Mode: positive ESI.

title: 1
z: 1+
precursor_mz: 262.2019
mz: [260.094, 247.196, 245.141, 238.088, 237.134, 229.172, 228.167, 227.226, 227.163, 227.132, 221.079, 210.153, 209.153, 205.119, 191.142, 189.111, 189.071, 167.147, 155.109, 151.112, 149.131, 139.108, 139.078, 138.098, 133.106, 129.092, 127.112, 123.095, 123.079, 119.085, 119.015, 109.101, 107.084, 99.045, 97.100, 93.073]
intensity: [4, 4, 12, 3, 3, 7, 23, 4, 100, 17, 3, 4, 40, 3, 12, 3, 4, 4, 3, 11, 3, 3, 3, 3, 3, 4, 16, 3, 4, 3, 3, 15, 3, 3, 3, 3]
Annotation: C13H28NO4+; most likely C13H24O4 as [M+NH4]+. No structure assigned. RT 176 s.
Peak formulas, by exact mass: 109.101: C8H13+ loss of C5H15NO4; 127.112: C8H15O+ loss of C5H13NO3; 151.112: C10H15O+ loss of C3H13NO3; 191.142: C13H19O+ loss of H9NO3; 209.153: C13H21O2+ loss of 2 H2O + NH3; 227.163: C13H23O3+ loss of H2O + NH3

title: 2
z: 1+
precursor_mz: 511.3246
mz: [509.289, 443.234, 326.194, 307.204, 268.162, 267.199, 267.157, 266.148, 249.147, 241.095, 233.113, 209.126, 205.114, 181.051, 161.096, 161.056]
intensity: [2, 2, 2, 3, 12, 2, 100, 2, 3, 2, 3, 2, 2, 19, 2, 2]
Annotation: Composition C26H48NaO8+; not identified further. RT 177 s.
Peak formulas, by exact mass: 181.051: C9H9O4+

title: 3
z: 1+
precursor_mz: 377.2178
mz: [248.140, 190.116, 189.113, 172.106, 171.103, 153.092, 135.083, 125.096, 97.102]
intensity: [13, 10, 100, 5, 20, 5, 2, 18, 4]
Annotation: Composition C18H33O8+; not identified further. Likely class: Fatty Acyls. RT 187 s.
Peak formulas, by exact mass: 125.096: C8H13O+; 153.092: C9H13O2+; 171.103: C9H15O3+; 189.113: C9H17O4+ loss of C9H16O4

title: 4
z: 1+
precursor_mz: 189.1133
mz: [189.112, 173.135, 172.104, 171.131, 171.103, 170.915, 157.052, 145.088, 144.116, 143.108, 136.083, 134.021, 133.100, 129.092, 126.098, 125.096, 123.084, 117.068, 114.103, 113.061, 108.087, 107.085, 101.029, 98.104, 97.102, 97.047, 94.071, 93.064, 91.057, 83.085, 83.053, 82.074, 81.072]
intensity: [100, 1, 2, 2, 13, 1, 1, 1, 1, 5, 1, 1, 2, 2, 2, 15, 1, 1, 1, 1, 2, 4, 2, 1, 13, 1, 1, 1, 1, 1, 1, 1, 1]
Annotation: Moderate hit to Azelaic acid, O=C(O)CCCCCCCC(=O)O; C9H16O4 as [M+H]+. The formula is firmer than the structure. Shorthand FA 9:1;O2. Class: Lipids and lipid-like molecules / Fatty Acyls. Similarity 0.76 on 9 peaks. RT 188 s.
Peak formulas, by exact mass: 83.085: C6H11+ loss of C3H6O4; 97.102: C7H13+ loss of C2H4O4; 107.085: C8H11+ loss of CH6O4; 125.096: C8H13O+ loss of CH2O2 + H2O; 143.108: C8H15O2+ loss of CH2O2; 171.103: C9H15O3+ loss of H2O; 189.112: precursor

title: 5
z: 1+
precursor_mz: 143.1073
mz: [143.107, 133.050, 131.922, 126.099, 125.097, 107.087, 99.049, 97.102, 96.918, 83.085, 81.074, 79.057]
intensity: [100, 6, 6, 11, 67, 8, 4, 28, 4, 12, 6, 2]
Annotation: C8H15O2+; most likely C8H14O2 as [M+H]+. No structure assigned. RT 202 s.
Peak formulas, by exact mass: 83.085: C6H11+ loss of C2H4O2; 97.102: C7H13+ loss of CH2O2; 107.087: C8H11+ loss of 2 H2O; 125.097: C8H13O+ loss of H2O; 143.107: precursor
Possible structures for C8H14O2 [M+H]+ (probability): CCCC1CCCC(=O)O1, p=0.21; gamma-Octanolactone, CCCCC1CCC(=O)O1, p=0.12; other, p=0.67

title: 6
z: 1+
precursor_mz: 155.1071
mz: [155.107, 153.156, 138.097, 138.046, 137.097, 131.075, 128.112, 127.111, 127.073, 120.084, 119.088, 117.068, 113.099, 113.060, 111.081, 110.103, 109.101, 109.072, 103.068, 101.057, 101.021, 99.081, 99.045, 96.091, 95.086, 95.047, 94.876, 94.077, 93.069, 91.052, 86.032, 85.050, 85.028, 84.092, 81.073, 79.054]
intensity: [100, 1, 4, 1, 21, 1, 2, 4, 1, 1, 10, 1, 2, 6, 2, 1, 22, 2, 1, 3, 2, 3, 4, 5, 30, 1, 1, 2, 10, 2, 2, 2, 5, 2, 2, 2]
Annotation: Composition C9H15O2+; not identified further. RT 213 s.
Peak formulas, by exact mass: 79.054: C6H7+ loss of C3H8O2; 85.028: C4H5O2+ loss of C5H10; 91.052: C7H7+ loss of C2H8O2; 93.069: C7H9+ loss of C2H6O2; 95.086: C7H11+ loss of C2H4O2; 99.045: C5H7O2+ loss of C4H8; 99.081: C6H11O+ loss of C3H4O; 109.101: C8H13+ loss of CH2O2; 111.081: C7H11O+ loss of C2H4O; 113.060: C6H9O2+ loss of C3H6; 127.111: C8H15O+ loss of CO; 137.097: C9H13O+ loss of H2O; 155.107: precursor

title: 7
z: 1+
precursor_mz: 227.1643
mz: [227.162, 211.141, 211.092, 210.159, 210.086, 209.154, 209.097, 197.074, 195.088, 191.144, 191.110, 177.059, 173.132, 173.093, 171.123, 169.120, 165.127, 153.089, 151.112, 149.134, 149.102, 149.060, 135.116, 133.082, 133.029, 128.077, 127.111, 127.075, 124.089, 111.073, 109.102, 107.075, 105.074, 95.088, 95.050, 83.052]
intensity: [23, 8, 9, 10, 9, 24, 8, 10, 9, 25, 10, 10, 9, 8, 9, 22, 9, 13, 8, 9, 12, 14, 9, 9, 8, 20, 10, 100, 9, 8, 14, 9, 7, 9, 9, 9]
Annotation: Composition C13H23O3+; not identified further. RT 213 s.
Peak formulas, by exact mass: 95.050: C6H7O+ loss of C7H16O2; 109.102: C8H13+ loss of C5H10O3; 127.075: C7H11O2+ loss of C6H12O; 127.111: C8H15O+ loss of C5H8O2; 135.116: C10H15+ loss of C3H8O3; 149.134: C11H17+ loss of C2H6O3; 151.112: C10H15O+ loss of C3H8O2; 153.089: C9H13O2+ loss of C4H10O; 165.127: C11H17O+ loss of C2H6O2; 173.132: C13H17+ loss of 3 H2O; 191.144: C13H19O+ loss of 2 H2O; 209.154: C13H21O2+ loss of H2O; 227.162: precursor

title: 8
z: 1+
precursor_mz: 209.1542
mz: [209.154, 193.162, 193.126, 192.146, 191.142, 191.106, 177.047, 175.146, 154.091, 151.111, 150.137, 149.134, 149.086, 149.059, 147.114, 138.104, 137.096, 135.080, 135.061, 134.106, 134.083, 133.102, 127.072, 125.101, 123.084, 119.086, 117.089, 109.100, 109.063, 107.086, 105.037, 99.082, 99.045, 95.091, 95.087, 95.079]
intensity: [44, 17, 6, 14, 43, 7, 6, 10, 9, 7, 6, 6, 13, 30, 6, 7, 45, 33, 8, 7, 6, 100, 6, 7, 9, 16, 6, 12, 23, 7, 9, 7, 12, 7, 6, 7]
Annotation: Composition C13H21O2+; not identified further. RT 214 s.
Peak formulas, by exact mass: 95.087: C7H11+ loss of C6H10O2; 99.045: C5H7O2+ loss of C8H14; 99.082: C6H11O+ loss of C7H10O; 107.086: C8H11+ loss of C5H10O2; 109.063: C7H9O+ loss of C6H12O; 109.100: C8H13+ loss of C5H8O2; 117.089: C6H13O2+ loss of C7H8; 119.086: C9H11+ loss of C4H10O2; 133.102: C10H13+ loss of C3H8O2; 135.080: C9H11O+ loss of C4H10O; 137.096: C9H13O+ loss of C4H8O; 149.134: C11H17+ loss of C2H4O2; 151.111: C10H15O+ loss of C3H6O; 191.142: C13H19O+ loss of H2O; 209.154: precursor

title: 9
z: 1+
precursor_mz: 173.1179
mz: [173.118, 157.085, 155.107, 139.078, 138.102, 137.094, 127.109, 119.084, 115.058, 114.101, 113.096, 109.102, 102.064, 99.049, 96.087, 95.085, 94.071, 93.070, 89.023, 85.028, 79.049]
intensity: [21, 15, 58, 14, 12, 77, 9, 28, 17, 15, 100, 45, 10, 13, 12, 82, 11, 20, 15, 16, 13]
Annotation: C9H17O3+; most likely C9H16O3 as [M+H]+. No structure assigned. RT 216 s.
Peak formulas, by exact mass: 85.028: C4H5O2+ loss of C5H12O; 89.023: C3H5O3+ loss of C6H12; 93.070: C7H9+ loss of C2H8O3; 95.085: C7H11+ loss of C2H6O3; 109.102: C8H13+ loss of CH2O2 + H2O; 113.096: C7H13O+ loss of C2H4O2; 119.084: C9H11+ loss of 3 H2O; 155.107: C9H15O2+ loss of H2O; 157.085: C8H13O3+ loss of CH4; 173.118: precursor

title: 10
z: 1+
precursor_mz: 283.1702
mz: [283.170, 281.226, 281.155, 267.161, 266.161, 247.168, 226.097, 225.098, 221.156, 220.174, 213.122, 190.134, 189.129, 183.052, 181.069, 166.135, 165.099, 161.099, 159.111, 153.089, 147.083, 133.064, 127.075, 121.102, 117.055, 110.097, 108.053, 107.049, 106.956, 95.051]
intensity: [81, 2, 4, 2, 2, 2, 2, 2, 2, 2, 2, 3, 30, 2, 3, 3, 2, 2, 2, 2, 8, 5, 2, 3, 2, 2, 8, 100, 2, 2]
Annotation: Composition C19H23O2+; not identified further. RT 217 s.
Peak formulas, by exact mass: 107.049: C7H7O+ loss of C12H16O; 133.064: C9H9O+ loss of C10H14O; 189.129: C13H17O+ loss of C6H6O; 283.170: precursor
Possible structures for C19H24O3 [M+H-H2O]+ (probability): Centrolobol, Oc1ccc(CCCCC(O)CCc2ccc(O)cc2)cc1, p=0.10; other, p=0.90

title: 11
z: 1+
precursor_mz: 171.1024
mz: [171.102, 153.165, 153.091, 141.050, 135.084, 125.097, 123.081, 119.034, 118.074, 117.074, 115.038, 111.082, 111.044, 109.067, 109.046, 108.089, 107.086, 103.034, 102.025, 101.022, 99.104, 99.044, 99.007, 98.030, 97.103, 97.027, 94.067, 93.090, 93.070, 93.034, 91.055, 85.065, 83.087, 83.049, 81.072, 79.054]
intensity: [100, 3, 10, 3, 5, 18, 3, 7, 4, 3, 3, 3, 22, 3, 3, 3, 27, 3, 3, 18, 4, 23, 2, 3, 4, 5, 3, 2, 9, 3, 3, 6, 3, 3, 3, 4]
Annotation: Composition C9H15O3+; not identified further. RT 243 s.
Peak formulas, by exact mass: 79.054: C6H7+ loss of C3H8O3; 81.072: C6H9+ loss of C3H6O3; 83.049: C5H7O+ loss of C4H8O2; 83.087: C6H11+ loss of C3H4O3; 85.065: C5H9O+ loss of C4H6O2; 91.055: C7H7+ loss of C2H8O3; 93.034: C6H5O+ loss of C3H10O2; 93.070: C7H9+ loss of C2H6O3; 97.027: C5H5O2+ loss of C4H10O; 97.103: C7H13+ loss of C2H2O3; 99.007: C4H3O3+ loss of C5H12; 99.044: C5H7O2+ loss of C4H8O; 101.022: C4H5O3+ loss of C5H10; 107.086: C8H11+ loss of CH2O2 + H2O; 109.067: C7H9O+ loss of C2H6O2; 111.044: C6H7O2+ loss of C3H8O; 111.082: C7H11O+ loss of C2H4O2; 115.038: C5H7O3+ loss of C4H8; 123.081: C8H11O+ loss of CH4O2; 125.097: C8H13O+ loss of CH2O2; 153.091: C9H13O2+ loss of H2O; 171.102: precursor

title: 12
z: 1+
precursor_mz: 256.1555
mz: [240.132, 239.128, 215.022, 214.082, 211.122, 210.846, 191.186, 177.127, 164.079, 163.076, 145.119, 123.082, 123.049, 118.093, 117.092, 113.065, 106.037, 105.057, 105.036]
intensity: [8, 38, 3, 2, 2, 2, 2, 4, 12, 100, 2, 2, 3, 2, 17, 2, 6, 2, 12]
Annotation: C13H22NO4+; most likely C13H18O4 as [M+NH4]+. No structure assigned. Likely class: Benzene and substituted derivatives. RT 247 s.
Peak formulas, by exact mass: 117.092: C6H13O2+ loss of C7H9NO2; 163.076: C10H11O2+ loss of C3H11NO2; 177.127: C12H17O+ loss of CH5NO3; 239.128: C13H19O4+ loss of NH3

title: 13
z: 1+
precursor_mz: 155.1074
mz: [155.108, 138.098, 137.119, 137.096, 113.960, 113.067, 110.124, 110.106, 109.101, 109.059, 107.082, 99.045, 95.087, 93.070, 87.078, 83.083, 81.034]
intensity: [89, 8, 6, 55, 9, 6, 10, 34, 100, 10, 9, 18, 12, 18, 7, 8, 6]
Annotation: C9H15O2+; most likely C9H14O2 as [M+H]+. No structure assigned. RT 258 s.
Peak formulas, by exact mass: 81.034: C5H5O+ loss of C4H10O; 93.070: C7H9+ loss of C2H6O2; 95.087: C7H11+ loss of C2H4O2; 99.045: C5H7O2+ loss of C4H8; 109.101: C8H13+ loss of CH2O2; 137.096: C9H13O+ loss of H2O; 155.108: precursor
Possible structures for C9H14O2 [M+H]+ (probability): 2-nonen-4-olide, CCCCCC1C=CC(=O)O1, p=0.43; 2-butan-2-yl-2,3-dihydropyran-6-one, CCC(C)C1CC=CC(=O)O1, p=0.05; 2-butyl-3-methyl-2H-furan-5-one, CCCCC1OC(=O)C=C1C, p=0.03; other, p=0.49

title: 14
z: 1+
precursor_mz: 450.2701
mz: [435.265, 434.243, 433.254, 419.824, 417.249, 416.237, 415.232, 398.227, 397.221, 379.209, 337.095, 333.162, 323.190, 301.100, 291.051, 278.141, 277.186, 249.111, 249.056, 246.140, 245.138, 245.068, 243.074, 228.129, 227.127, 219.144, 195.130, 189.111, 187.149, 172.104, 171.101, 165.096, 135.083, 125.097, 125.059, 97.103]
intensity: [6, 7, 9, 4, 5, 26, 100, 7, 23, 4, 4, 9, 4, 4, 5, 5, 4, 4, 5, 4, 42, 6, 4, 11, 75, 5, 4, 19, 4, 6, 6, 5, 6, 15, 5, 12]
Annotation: Tentative composition C21H40NO9+. RT 261 s.
Peak formulas, by exact mass: 97.103: C7H13+; 125.059: C7H9O2+; 125.097: C8H13O+; 171.101: C9H15O3+; 187.149: C14H19+; 189.111: C9H17O4+; 227.127: C12H19O4+; 245.138: C12H21O5+; 379.209: C21H31O6+ loss of H9NO3; 397.221: C21H33O7+ loss of 2 H2O + NH3; 415.232: C21H35O8+ loss of H2O + NH3; 434.243: C20H36NO9+ loss of CH4

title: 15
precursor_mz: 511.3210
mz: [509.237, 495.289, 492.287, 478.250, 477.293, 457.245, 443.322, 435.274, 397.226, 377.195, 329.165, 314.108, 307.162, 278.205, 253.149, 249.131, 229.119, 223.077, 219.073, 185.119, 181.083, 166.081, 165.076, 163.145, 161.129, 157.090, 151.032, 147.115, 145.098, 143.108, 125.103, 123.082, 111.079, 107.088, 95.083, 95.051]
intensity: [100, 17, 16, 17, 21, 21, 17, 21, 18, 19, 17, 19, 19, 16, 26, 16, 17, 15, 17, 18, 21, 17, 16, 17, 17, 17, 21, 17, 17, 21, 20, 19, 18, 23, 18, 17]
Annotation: Unassigned. RT 272 s.

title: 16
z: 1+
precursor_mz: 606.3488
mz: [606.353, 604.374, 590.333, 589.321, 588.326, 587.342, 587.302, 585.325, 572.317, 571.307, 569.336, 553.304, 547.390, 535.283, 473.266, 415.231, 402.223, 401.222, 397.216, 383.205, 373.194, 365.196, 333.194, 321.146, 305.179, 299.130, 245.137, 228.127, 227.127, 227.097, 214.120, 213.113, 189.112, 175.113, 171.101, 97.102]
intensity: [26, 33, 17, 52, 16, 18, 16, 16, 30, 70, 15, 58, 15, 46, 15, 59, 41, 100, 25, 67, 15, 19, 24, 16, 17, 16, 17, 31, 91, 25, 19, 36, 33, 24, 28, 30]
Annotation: Composition C29H52NO12+; not identified further. RT 301 s.
Peak formulas, by exact mass: 97.102: C7H13+; 171.101: C9H15O3+; 175.113: C12H15O+; 189.112: C9H17O4+; 213.113: C11H17O4+; 227.127: C12H19O4+; 245.137: C12H21O5+; 299.130: C18H19O4+; 321.146: C21H21O3+; 383.205: C20H31O7+; 401.222: C20H33O8+; 415.231: C21H35O8+ loss of C8H17NO4; 553.304: C29H45O10+ loss of 2 H2O + NH3; 571.307: C29H47O11+ loss of H2O + NH3; 589.321: C29H49O12+ loss of NH3; 606.353: precursor

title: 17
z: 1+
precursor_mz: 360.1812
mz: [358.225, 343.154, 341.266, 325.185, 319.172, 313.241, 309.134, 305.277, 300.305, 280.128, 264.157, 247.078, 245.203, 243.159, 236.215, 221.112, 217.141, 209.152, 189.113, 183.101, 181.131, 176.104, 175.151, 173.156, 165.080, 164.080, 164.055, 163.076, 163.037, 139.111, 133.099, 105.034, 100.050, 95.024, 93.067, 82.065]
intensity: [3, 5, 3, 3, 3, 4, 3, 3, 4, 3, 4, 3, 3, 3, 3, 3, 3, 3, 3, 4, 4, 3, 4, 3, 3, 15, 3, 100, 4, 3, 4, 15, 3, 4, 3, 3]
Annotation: Composition C20H26NO5+; not identified further. RT 361 s.
Peak formulas, by exact mass: 105.034: C7H5O+; 163.037: C9H7O3+ loss of C11H19NO2; 163.076: C10H11O2+ loss of C10H15NO3; 183.101: C10H15O3+ loss of C10H11NO2; 264.157: C15H22NO3+ loss of C5H4O2; 343.154: C20H23O5+ loss of NH3

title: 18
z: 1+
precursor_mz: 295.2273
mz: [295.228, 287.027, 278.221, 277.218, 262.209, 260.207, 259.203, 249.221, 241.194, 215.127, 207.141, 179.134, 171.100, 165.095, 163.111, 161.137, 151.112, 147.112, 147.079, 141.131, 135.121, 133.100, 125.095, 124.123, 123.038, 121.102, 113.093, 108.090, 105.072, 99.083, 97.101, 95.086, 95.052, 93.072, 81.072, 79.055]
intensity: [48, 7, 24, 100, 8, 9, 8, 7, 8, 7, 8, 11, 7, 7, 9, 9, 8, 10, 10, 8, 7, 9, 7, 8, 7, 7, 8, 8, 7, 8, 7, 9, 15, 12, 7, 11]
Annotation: Composition C18H31O3+; not identified further. RT 366 s.
Peak formulas, by exact mass: 79.055: C6H7+; 95.086: C7H11+; 97.101: C7H13+ loss of C11H18O3; 105.072: C8H9+ loss of C10H22O3; 121.102: C9H13+ loss of C9H18O3; 125.095: C8H13O+ loss of C10H18O2; 133.100: C10H13+ loss of C8H18O3; 147.079: C10H11O+ loss of C8H20O2; 151.112: C10H15O+ loss of C8H16O2; 163.111: C11H15O+ loss of C7H16O2; 171.100: C9H15O3+ loss of C9H16; 241.194: C18H25+ loss of 3 H2O; 249.221: C17H29O+ loss of CH2O2; 259.203: C18H27O+ loss of 2 H2O; 277.218: C18H29O2+ loss of H2O; 295.228: precursor

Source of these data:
Mass spectrometer: maXis
Method: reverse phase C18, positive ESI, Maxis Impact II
Run type: blank
Data set: Lululemon clothes study
